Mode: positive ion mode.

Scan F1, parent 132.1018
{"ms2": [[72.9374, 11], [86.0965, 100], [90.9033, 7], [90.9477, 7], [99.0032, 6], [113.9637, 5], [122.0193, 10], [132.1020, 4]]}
C6H14NO2+; most likely C6H13NO2 as [M+H]+. No structure assigned. Elutes at 2.2 min.
Possible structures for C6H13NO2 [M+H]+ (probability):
30% Isoleucine, CCC(C)C(N)C(=O)O
6% Leucine, CC(C)CC(N)C(=O)O
64% something else
Peak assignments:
132.1020 precursor
86.0965 C5H12N+ (loss of CH2O2)

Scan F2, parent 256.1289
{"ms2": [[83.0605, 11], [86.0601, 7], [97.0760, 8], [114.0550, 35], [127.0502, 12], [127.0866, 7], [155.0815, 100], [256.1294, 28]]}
Composition C11H18N3O4+; not identified further. Elutes at 2.2 min.
Peak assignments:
256.1294 precursor
155.0815 C7H11N2O2+
127.0866 C6H11N2O+
127.0502 C5H7N2O2+
114.0550 C5H8NO2+
97.0760 C5H9N2+
86.0601 C4H8NO+
83.0605 C4H7N2+

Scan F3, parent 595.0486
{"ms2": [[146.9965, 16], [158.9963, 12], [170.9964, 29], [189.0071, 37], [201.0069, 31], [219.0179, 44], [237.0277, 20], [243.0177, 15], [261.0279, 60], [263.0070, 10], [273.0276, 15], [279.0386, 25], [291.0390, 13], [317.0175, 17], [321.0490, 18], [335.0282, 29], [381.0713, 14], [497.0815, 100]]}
No confident match or formula. Elutes at 2.2 min.

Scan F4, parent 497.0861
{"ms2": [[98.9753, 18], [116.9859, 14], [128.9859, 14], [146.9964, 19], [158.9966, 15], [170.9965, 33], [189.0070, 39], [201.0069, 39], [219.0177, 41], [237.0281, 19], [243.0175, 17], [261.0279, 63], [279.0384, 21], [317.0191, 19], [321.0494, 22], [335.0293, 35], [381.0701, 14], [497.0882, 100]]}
Unknown. Elutes at 2.3 min.

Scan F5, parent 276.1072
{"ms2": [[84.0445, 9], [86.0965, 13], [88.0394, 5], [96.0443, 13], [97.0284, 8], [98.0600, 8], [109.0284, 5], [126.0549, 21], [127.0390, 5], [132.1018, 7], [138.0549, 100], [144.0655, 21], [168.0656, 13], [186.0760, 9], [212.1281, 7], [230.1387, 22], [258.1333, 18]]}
Composition C11H18NO7+; not identified further. Elutes at 2.3 min.
Possible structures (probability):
18% CC(O)=NC1C2OCC(O2)C(O)C1OC(C)C(=O)O as [M+H]+
16% N-Acetylmuramic Acid, CC(=O)NC1C(O)OC(CO)C(O)C1OC(C)C(=O)O as [M+H-H2O]+
66% something else
Peak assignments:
186.0760 C8H12NO4+ (loss of C3H6O3)
168.0656 C8H10NO3+
144.0655 C6H10NO3+
138.0549 C7H8NO2+
132.1018 C6H14NO2+
127.0390 C6H7O3+
126.0549 C6H8NO2+
109.0284 C6H5O2+
98.0600 C5H8NO+
97.0284 C5H5O2+
96.0443 C5H6NO+
88.0394 C3H6NO2+
86.0965 C5H12N+
84.0445 C4H6NO+

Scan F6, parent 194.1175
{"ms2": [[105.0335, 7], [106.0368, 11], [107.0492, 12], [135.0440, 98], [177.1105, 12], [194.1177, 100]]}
Composition C11H16NO2+; not identified further. Elutes at 2.4 min.
Peak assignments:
194.1177 precursor
135.0440 C8H7O2+ (loss of C3H9N)
107.0492 C7H7O+ (loss of C4H9NO)
105.0335 C7H5O+ (loss of C4H11NO)

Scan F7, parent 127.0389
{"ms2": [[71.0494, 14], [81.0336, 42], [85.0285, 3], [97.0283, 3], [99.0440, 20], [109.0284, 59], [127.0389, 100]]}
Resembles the [M+H]+ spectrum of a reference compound (Cc1cc(O)c(C)o1, m/z 113.0597); the precursor differs by +O -H2. Formula C6H6O3, [M+H]+. Most simply CH2 oxidized to a carbonyl, position undetermined. The formula is firmer than the structure. Elutes at 2.4 min.
Peak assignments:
127.0389 precursor
109.0284 C6H5O2+ (loss of H2O)
99.0440 C5H7O2+ (loss of CO)
85.0285 C4H5O2+ (loss of C2H2O)
81.0336 C5H5O+ (loss of CH2O2)
71.0494 C4H7O+ (loss of C2O2)

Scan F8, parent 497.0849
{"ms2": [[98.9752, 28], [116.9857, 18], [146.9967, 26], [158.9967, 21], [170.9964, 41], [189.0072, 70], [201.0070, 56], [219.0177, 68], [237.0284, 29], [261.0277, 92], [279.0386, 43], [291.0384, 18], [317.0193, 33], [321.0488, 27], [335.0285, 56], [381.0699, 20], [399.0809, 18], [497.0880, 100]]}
Unassigned. Elutes at 2.4 min.

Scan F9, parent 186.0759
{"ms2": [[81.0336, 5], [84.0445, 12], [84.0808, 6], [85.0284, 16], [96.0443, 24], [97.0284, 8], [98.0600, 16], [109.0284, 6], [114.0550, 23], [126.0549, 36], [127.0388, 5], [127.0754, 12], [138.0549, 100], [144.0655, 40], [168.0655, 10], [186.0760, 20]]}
Composition C8H12NO4+; not identified further. Elutes at 2.4 min.
Possible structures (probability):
30% N-acetylglucosamine, CC(=O)NC1C(O)OC(CO)C(O)C1O as [M+H-2H2O]+
13% N-Acetyl-D-Mannosamine, CC(=O)NC(C=O)C(O)C(O)C(O)CO as [M+H-2H2O]+
9% CC(=O)NC1C2OCC(O2)C(O)C1O as [M+H-H2O]+
8% 2-Acetamidoglucal, CC(=O)NC1=COC(CO)C(O)C1O as [M+H-H2O]+
6% CC(=O)NC1=CC(O)C(CO)OC1O as [M+H-H2O]+
34% something else
Peak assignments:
186.0760 precursor
168.0655 C8H10NO3+ (loss of H2O)
144.0655 C6H10NO3+ (loss of C2H2O)
138.0549 C7H8NO2+ (loss of CH4O2)
127.0754 C7H11O2+ (loss of CHNO2)
127.0388 C6H7O3+ (loss of C2H5NO)
126.0549 C6H8NO2+ (loss of C2H4O2)
114.0550 C5H8NO2+ (loss of C3H4O2)
109.0284 C6H5O2+ (loss of C2H7NO2)
98.0600 C5H8NO+ (loss of C3H4O3)
97.0284 C5H5O2+ (loss of C3H7NO2)
96.0443 C5H6NO+ (loss of C3H6O3)
85.0284 C4H5O2+
84.0808 C5H10N+
84.0445 C4H6NO+
81.0336 C5H5O+

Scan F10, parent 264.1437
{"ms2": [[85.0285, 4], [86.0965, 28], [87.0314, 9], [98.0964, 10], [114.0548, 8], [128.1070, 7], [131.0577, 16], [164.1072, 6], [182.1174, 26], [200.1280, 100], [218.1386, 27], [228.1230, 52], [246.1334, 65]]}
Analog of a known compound (CC(C)CC(NC(C=O)C(O)C(O)C(O)CO)C(=O)O); mass difference -30.0106, -CH2O. Ion C11H22NO6+, neutral C11H21NO6. The formula is firmer than the structure. Elutes at 2.4 min.
Peak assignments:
246.1334 C11H20NO5+ (loss of H2O)
228.1230 C11H18NO4+ (loss of 2 H2O)
218.1386 C10H20NO4+ (loss of CH2O2)
200.1280 C10H18NO3+ (loss of CH2O2 + H2O)
182.1174 C10H16NO2+ (loss of CH6O4)
164.1072 C10H14NO+
128.1070 C7H14NO+
114.0548 C5H8NO2+
98.0964 C6H12N+
86.0965 C5H12N+
85.0285 C4H5O2+

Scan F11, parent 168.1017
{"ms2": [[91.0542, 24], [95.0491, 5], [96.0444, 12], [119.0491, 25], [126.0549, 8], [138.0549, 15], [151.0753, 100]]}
C9H14NO2+; most likely C9H13NO2 as [M+H]+. No structure assigned. Class: Phenols. Elutes at 2.5 min.
Possible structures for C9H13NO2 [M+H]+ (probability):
44% 5-(2-Aminoethyl)-2-methoxyphenol, COc1ccc(CCN)cc1O
6% 3-methoxytyramine, COc1cc(CCN)ccc1O
50% something else
Peak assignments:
151.0753 C9H11O2+ (loss of NH3)
138.0549 C7H8NO2+ (loss of C2H6)
126.0549 C6H8NO2+ (loss of C3H6)
119.0491 C8H7O+ (loss of CH7NO)
96.0444 C5H6NO+ (loss of C4H8O)
95.0491 C6H7O+ (loss of C3H7NO)
91.0542 C7H7+ (loss of C2H7NO2)

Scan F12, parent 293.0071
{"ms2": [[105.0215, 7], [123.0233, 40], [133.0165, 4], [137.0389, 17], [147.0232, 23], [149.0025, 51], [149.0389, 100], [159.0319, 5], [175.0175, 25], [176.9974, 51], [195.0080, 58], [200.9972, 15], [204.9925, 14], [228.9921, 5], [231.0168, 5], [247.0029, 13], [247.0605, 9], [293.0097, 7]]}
Unassigned. Elutes at 2.5 min.

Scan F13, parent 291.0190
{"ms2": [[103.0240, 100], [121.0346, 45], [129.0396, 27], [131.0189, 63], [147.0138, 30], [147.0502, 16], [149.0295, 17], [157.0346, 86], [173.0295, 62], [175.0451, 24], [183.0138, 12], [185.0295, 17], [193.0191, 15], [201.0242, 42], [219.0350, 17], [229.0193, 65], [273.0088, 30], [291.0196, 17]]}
Not annotated. Elutes at 2.5 min.

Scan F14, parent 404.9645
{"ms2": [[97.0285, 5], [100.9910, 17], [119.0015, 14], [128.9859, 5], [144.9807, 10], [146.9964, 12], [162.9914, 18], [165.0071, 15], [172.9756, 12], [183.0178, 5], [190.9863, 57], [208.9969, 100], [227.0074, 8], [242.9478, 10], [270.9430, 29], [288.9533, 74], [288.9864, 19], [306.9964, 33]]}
No annotation. Elutes at 2.5 min.

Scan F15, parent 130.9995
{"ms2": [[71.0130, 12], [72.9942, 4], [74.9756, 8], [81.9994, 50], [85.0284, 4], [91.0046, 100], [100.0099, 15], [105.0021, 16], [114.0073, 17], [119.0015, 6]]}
Unknown. Elutes at 2.5 min.

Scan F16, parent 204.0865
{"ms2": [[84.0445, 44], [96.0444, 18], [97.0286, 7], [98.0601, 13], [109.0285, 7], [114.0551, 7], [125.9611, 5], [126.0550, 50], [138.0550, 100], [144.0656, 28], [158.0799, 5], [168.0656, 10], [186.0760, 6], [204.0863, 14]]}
[M+H-H2O]+, C8H15NO6, CC(O)=NC1C(O)OC(CO)C(O)C1O, N-acetylglucosamine [level 2] Could also be N-Acetyl-D-Mannosamine (CC(=O)NC(C=O)C(O)C(O)C(O)CO). Elutes at 2.5 min.
Peak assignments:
204.0863 precursor
186.0760 C8H12NO4+ (loss of H2O)
168.0656 C8H10NO3+ (loss of 2 H2O)
144.0656 C6H10NO3+ (loss of C2H4O2)
138.0550 C7H8NO2+ (loss of CH6O3)
126.0550 C6H8NO2+ (loss of C2H6O3)
114.0551 C5H8NO2+ (loss of C3H6O3)
109.0285 C6H5O2+ (loss of C2H9NO3)
98.0601 C5H8NO+
97.0286 C5H5O2+
96.0444 C5H6NO+
84.0445 C4H6NO+

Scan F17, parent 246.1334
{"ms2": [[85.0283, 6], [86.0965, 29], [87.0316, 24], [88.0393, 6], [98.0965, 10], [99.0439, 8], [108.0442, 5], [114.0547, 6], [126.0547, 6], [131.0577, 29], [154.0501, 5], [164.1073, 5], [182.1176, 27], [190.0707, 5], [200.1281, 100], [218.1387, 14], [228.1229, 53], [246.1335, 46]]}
Composition C11H20NO5+; not identified further. Elutes at 2.6 min.
Peak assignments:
246.1335 precursor
228.1229 C11H18NO4+ (loss of H2O)
218.1387 C10H20NO4+ (loss of CO)
200.1281 C10H18NO3+ (loss of CH2O2)
190.0707 C7H12NO5+ (loss of C4H8)
182.1176 C10H16NO2+ (loss of CH2O2 + H2O)
164.1073 C10H14NO+ (loss of CH6O4)
126.0547 C6H8NO2+
114.0547 C5H8NO2+
108.0442 C6H6NO+
99.0439 C5H7O2+
98.0965 C6H12N+
88.0393 C3H6NO2+
86.0965 C5H12N+
85.0283 C4H5O2+

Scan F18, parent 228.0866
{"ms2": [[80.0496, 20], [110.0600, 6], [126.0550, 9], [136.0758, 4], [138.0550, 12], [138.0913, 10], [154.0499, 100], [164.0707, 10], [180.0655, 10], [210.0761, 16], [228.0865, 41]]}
Composition C10H14NO5+; not identified further. Elutes at 2.6 min.
Peak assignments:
228.0865 precursor
210.0761 C10H12NO4+ (loss of H2O)
180.0655 C9H10NO3+ (loss of CH4O2)
164.0707 C9H10NO2+ (loss of CH2O2 + H2O)
154.0499 C7H8NO3+ (loss of C3H6O2)
138.0913 C8H12NO+ (loss of C2H2O4)
138.0550 C7H8NO2+ (loss of C3H6O3)
136.0758 C8H10NO+ (loss of C2H4O4)
126.0550 C6H8NO2+
110.0600 C6H8NO+
80.0496 C5H6N+

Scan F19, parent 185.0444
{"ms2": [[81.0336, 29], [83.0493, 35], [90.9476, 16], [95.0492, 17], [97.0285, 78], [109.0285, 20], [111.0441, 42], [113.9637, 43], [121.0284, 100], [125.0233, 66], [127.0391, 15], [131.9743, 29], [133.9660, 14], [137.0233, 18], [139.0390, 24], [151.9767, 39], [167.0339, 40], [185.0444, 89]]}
Composition C8H9O5+; not identified further. Elutes at 2.6 min.
Peak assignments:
185.0444 precursor
167.0339 C8H7O4+ (loss of H2O)
139.0390 C7H7O3+ (loss of CH2O2)
137.0233 C7H5O3+ (loss of CH4O2)
127.0391 C6H7O3+ (loss of C2H2O2)
125.0233 C6H5O3+ (loss of C2H4O2)
121.0284 C7H5O2+ (loss of CH2O2 + H2O)
111.0441 C6H7O2+ (loss of C2H2O3)
109.0285 C6H5O2+ (loss of C2H4O3)
97.0285 C5H5O2+ (loss of C3H4O3)
95.0492 C6H7O+ (loss of C2H2O4)
83.0493 C5H7O+
81.0336 C5H5O+

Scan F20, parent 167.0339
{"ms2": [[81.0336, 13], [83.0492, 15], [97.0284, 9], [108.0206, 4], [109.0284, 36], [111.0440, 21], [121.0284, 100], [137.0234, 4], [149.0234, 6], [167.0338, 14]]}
Composition C8H7O4+; not identified further. Co-elutes with F19, which gives this ion as a fragment: possibly formed in the source. Elutes at 2.6 min.
Peak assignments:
167.0338 precursor
149.0234 C8H5O3+ (loss of H2O)
137.0234 C7H5O3+ (loss of CH2O)
121.0284 C7H5O2+ (loss of CH2O2)
111.0440 C6H7O2+ (loss of C2O2)
109.0284 C6H5O2+ (loss of C2H2O2)
97.0284 C5H5O2+ (loss of C3H2O2)
83.0492 C5H7O+ (loss of C3O3)
81.0336 C5H5O+ (loss of C3H2O3)

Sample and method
Sample origin: Solanum lycopersicum
Instrument: Q Exactive
Sample: material: Roots; extract: methanol-water (1:1); method: Scherzo column, positive ESI, Q Exactive
Dataset: Tomato Endophyte Positive Mode
Accession: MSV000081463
